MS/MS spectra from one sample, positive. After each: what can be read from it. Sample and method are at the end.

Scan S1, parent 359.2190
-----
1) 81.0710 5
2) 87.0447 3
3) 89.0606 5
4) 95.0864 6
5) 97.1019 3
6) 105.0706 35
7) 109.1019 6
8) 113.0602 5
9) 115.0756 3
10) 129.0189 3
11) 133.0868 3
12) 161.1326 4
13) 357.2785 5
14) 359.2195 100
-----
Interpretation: Likely formula C20H32O4 ([M+Na]+, ion C20H32NaO4+). tR 979 s.
Assigned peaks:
- 81.0710: C6H9+
- 87.0447: C4H7O2+
- 95.0864: C7H11+
- 97.1019: C7H13+
- 105.0706: C8H9+
- 109.1019: C8H13+
- 113.0602: C6H9O2+
- 115.0756: C6H11O2+
- 129.0189: C5H5O4+
- 161.1326: C12H17+ loss of C8H15NaO4
- 359.2195: C20H32NaO4+ (precursor)

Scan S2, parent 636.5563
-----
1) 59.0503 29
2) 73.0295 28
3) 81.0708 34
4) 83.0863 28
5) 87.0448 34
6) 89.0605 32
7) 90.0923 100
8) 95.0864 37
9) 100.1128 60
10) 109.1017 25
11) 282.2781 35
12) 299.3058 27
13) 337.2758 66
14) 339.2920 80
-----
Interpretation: The ion is C39H74NO5+. Likely class: Glycerolipids. tR 982 s.
Assigned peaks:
- 73.0295: C3H5O2+
- 81.0708: C6H9+
- 83.0863: C6H11+
- 87.0448: C4H7O2+
- 95.0864: C7H11+
- 109.1017: C8H13+
- 337.2758: C21H37O3+
- 339.2920: C21H39O3+

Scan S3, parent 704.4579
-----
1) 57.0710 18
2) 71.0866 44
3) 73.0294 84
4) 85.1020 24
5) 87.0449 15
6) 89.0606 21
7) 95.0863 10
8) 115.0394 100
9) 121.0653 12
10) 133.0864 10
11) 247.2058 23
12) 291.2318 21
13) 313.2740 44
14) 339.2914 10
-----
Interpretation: Likely formula C36H62O12 ([M+NH4]+, ion C36H66NO12+). tR 988 s.
Assigned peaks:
- 71.0866: C5H11+
- 73.0294: C3H5O2+
- 85.1020: C6H13+
- 87.0449: C4H7O2+
- 89.0606: C4H9O2+
- 95.0863: C7H11+
- 115.0394: C5H7O3+
- 121.0653: C8H9O+
- 133.0864: C6H13O3+
- 247.2058: C17H27O+
- 291.2318: C19H31O2+
- 313.2740: C19H37O3+
- 339.2914: C21H39O3+

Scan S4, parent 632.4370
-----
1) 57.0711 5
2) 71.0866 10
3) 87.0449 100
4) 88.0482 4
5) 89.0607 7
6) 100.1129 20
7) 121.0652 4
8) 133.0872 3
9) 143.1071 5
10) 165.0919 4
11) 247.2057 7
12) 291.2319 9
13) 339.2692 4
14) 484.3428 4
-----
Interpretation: The ion is C33H62NO10+. Likely class: Phenol ethers. tR 985 s.
Assigned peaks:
- 71.0866: C5H11+
- 87.0449: C4H7O2+
- 89.0607: C4H9O2+
- 121.0652: C8H9O+
- 143.1071: C8H15O2+
- 165.0919: C10H13O2+
- 247.2057: C17H27O+
- 291.2319: C19H31O2+
- 339.2692: C24H35O+

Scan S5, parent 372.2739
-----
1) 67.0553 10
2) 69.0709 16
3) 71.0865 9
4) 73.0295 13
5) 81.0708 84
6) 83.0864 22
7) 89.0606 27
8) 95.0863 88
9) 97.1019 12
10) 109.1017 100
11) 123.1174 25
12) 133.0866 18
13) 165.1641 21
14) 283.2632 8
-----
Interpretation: Likely formula C20H34O5 ([M+NH4]+, ion C20H38NO5+). tR 975 s.
Assigned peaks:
- 67.0553: C5H7+
- 69.0709: C5H9+
- 71.0865: C5H11+
- 73.0295: C3H5O2+
- 81.0708: C6H9+
- 83.0864: C6H11+
- 95.0863: C7H11+
- 97.1019: C7H13+
- 109.1017: C8H13+
- 123.1174: C9H15+
- 165.1641: C12H21+
- 283.2632: C18H35O2+ loss of C2H3NO3

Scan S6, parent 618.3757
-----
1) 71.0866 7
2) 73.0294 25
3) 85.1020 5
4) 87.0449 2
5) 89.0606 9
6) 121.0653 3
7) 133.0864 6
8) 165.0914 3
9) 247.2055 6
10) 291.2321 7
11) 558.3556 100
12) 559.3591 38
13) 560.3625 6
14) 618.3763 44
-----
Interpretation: Likely formula C36H53NO6 ([M+Na]+, ion C36H53NNaO6+). Likely class: Steroids and steroid derivatives. This ion alone may not settle the call. tR 989 s.
Assigned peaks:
- 71.0866: C5H11+
- 73.0294: C3H5O2+
- 85.1020: C6H13+
- 247.2055: C17H27O+
- 291.2321: C19H31O2+
- 558.3556: C34H49NNaO4+ loss of C2H4O2
- 618.3763: C36H53NNaO6+ (precursor)

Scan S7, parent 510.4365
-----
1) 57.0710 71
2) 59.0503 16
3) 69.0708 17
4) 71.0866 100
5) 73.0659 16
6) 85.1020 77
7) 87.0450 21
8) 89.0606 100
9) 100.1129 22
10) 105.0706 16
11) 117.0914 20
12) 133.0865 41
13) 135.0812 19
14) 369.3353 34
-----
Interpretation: The ion is C27H60NO7+. Likely class: Organooxygen compounds. tR 986 s.
Assigned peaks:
- 57.0710: C4H9+
- 69.0708: C5H9+
- 71.0866: C5H11+
- 73.0659: C4H9O+
- 85.1020: C6H13+
- 87.0450: C4H7O2+
- 105.0706: C8H9+
- 117.0914: C6H13O2+
- 135.0812: C9H11O+

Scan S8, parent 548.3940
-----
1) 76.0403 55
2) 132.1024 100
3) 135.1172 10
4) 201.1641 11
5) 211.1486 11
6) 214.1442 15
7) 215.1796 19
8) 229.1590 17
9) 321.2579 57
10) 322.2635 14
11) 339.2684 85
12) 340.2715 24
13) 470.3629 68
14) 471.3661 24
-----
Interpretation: Likely formula C32H53NO6 ([M+H]+, ion C32H54NO6+). Likely class: Steroids and steroid derivatives. tR 977 s.
Assigned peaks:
- 76.0403: C2H6NO2+
- 132.1024: C6H14NO2+
- 135.1172: C10H15+
- 201.1641: C15H21+
- 211.1486: C16H19+
- 214.1442: C11H20NO3+
- 215.1796: C16H23+
- 229.1590: C16H21O+
- 339.2684: C24H35O+
- 470.3629: C30H48NO3+ loss of C2H6O3

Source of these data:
Organism: Fusarium fujikuroi
MS platform: Q Exactive
Study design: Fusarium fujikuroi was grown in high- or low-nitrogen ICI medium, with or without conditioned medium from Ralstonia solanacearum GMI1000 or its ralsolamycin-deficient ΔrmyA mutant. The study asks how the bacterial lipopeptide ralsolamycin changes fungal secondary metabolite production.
Run details: medium: high-nitrogen ICI medium (60 mM NH4NO3); material: culture extract; treatment: unconditioned medium control
Data set: Fusarium
